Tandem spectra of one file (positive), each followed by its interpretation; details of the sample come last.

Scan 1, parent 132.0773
[132.0764]=1000 "precursor"
[90.0557]=807 "C3H8NO2+ (CH2N2 lost)"
[87.0559]=103 "C3H7N2O+ (CH3NO lost)"
[114.0658]=66 "C4H8N3O+ (H2O lost)"
[115.0496]=43
[87.0798]=30
[86.0716]=30
[72.0573]=28
Assignment: Putatively Creatine (C4H9N3O2, [M+H]+): CN(CC(=O)O)C(=N)N. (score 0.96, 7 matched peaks). tR 22 s.

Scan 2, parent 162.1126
[162.1122]=1000 "precursor"
[103.0389]=195 "C4H7O3+ (C3H9N lost)"
[60.0831]=112
[85.0292]=97 "C4H5O2+ (C3H11NO lost)"
[102.0915]=65 "C5H12NO+ (C2H4O2 lost)"
[137.0456]=32
[58.0674]=30
[57.0359]=20
[59.0755]=15
Assignment: Ion formula C7H16NO3+; adduct and structure open. Likely class: Organonitrogen compounds. tR 22 s.

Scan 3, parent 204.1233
[204.1230]=1000 "precursor"
[85.0291]=646 "C4H5O2+ acylcarnitine marker"
[145.0491]=129 "C6H9O4+ (C3H9N lost)"
[60.0833]=66
[144.1021]=60 "C7H14NO2+ (C2H4O2 lost)"
Assignment: [M+H]+, C9H17NO4, CC(=O)OC(CC(=O)[O-])C[N+](C)(C)C, Acetylcarnitine [level 2]. tR 22 s.

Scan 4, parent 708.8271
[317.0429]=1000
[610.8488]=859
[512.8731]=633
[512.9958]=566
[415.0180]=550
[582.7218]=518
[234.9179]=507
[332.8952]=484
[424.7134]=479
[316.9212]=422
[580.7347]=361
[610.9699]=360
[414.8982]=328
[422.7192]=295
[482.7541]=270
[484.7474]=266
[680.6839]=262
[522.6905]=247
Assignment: No annotation. tR 29 s.

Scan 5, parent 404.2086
[387.1818]=1000 "C22H27O6+ (NH3 lost)"
[387.0108]=291
[105.0706]=160 "C8H9+"
[404.2074]=139 "precursor"
[267.1227]=123 "C14H19O5+"
[121.0649]=68 "C8H9O+"
[147.0643]=35
Assignment: Likely formula C22H26O6 ([M+NH4]+, ion C22H30NO6+). tR 36 s.
Ranked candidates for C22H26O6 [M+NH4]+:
- 0.47 Cc1ccc(C2OC3COC(c4ccc(C)cc4)OC3C(C(O)CO)O2)cc1
- 0.06 Cc1cccc(C2OC3COC(c4cccc(C)c4)OC3C(C(O)CO)O2)c1
- 0.05 Cc1ccccc1C1OC2COC(c3ccccc3C)OC2C(C(O)CO)O1
- 0.04 Cc1ccc(C2OCC(C3OC(c4ccc(C)cc4)OC3C(O)CO)O2)cc1
- 0.38 something else

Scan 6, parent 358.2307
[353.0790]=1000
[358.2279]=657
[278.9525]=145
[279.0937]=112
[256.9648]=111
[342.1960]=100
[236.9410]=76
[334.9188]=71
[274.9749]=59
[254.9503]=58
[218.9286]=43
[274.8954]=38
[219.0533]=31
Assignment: Unassigned. tR 41 s.

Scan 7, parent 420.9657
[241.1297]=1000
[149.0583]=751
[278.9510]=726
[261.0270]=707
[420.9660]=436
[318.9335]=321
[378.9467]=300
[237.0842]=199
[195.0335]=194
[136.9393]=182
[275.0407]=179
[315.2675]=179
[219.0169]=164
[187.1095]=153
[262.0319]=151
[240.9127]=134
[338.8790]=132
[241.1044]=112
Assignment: Unassigned. tR 43 s.

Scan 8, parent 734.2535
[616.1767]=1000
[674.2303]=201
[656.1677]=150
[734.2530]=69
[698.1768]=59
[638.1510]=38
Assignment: Unassigned. tR 46 s.

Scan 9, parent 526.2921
[385.2744]=1000 "C25H37O3+"
[526.2928]=577 "precursor"
[520.3404]=439
[184.0733]=254 "C5H15NO4P+"
Assignment: Ion formula C27H45NO7P+; adduct and structure open. Likely class: Glycerophospholipids. tR 76 s.

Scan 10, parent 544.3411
[544.3391]=1000 "precursor"
[184.0730]=408 "C5H15NO4P+"
[482.3246]=188
[526.3275]=68 "C28H49NO6P+ (H2O lost)"
[104.1077]=17 "C5H14NO+"
[464.3124]=16
[482.4099]=14
Assignment: LPC 20:4, C28H50NO7P, [M+H]+; lysophosphatidylcholine by its class-specific fragments. tR 83 s.

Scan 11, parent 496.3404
[496.3394]=1000 "precursor"
[184.0728]=664 "C5H15NO4P+"
[478.3294]=400 "C24H49NO6P+ (H2O lost)"
[104.1074]=140 "C5H14NO+"
[313.2743]=71 "C19H37O3+"
[494.7765]=46
[86.0975]=33 "C5H12N+"
[258.1100]=31 "C8H21NO6P+"
[419.2558]=30 "C21H40O6P+ (C3H11NO lost)"
[125.0000]=23
[166.0620]=21
Assignment: Level 3: LPC 16:0 | C24H50NO7P | [M+H]+. tR 98 s.

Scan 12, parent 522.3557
[522.3552]=1000 "precursor"
[184.0729]=929 "C5H15NO4P+"
[496.3392]=151 "C24H51NO7P+ (C2H2 lost)"
[478.3295]=55 "C24H49NO6P+ (C2H4O lost)"
[504.3437]=43 "C26H51NO6P+ (H2O lost)"
Assignment: Ion formula C26H53NO7P+; adduct and structure open. tR 98 s.

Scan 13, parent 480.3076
[339.2899]=1000 "C21H39O3+"
[480.3089]=381 "precursor"
[454.2938]=345 "C21H45NO7P+ (C2H2 lost)"
[313.2743]=293 "C19H37O3+"
[436.2822]=123 "C21H43NO6P+ (C2H4O lost)"
[282.2792]=34
[393.2410]=31
Assignment: lysophosphatidylethanolamine; LPE 18:1; C23H46NO7P; [M+H]+. tR 106 s.

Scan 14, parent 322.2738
[282.2792]=1000
[322.2736]=703 "precursor"
[217.0176]=427
[264.2701]=188 "C18H34N+ (C2H2O2 lost)"
[277.0067]=151
[258.9948]=137
[282.3066]=78
[252.2751]=67
[281.1776]=65
[282.2145]=52
[156.9736]=48
[223.0988]=46
[217.0970]=46
[216.9924]=45
[282.1216]=39
Assignment: Ion formula C20H36NO2+; adduct and structure open. tR 110 s.

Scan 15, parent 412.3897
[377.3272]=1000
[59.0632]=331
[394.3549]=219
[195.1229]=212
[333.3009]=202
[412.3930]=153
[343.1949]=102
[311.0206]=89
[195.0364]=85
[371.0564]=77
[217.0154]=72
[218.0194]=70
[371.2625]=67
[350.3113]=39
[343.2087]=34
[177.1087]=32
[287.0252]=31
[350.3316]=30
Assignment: Unknown. tR 111 s.

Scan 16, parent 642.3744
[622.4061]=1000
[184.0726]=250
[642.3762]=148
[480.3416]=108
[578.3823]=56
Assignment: Unknown. tR 119 s.

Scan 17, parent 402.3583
[402.3583]=1000 "precursor"
[283.2636]=921 "C18H35O2+"
[336.3260]=146 "C22H42NO+ (CH6O3 lost)"
[319.3011]=126 "C22H39O+ (CH9NO3 lost)"
[301.2900]=52 "C22H37+"
Assignment: Tentative composition C23H48NO4+. tR 120 s.

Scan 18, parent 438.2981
[438.2975]=1000 "precursor"
[266.2834]=444 "C18H36N+"
[284.2953]=203 "C18H38NO+"
[420.2867]=151 "C21H43NO5P+ (H2O lost)"
[364.2606]=44 "C18H39NO4P+ (C3H6O2 lost)"
[155.0096]=27 "C3H8O5P+"
[395.2521]=20
[421.3508]=19
[239.1466]=19
Assignment: [M+H]+ of LPE O-16:1, C21H44NO6P; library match, given at the level the spectrum supports. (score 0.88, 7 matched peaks). tR 123 s.

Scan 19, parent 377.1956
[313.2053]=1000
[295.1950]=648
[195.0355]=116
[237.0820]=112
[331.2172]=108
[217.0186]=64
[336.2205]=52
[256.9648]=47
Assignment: Unknown. tR 136 s.

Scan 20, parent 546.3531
[546.3533]=1000 "precursor"
[487.2791]=391 "C23H45NaO7P+ (C3H9N lost)"
[524.3715]=127
[527.3800]=103
[341.3041]=49 "C21H41O3+"
[506.3605]=44
[104.1069]=35 "C5H14NO+"
[184.0724]=34
[146.9804]=18
[509.3695]=13
Assignment: Ion formula C26H54NNaO7P+; adduct and structure open. tR 146 s.

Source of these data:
Sample origin: Rattus norvegicus
Preparation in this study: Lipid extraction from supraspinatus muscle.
Run details: setting: right shoulder; material: supraspinatus muscle; health: rotator cuff tear; time: 30 days after surgery
Dataset: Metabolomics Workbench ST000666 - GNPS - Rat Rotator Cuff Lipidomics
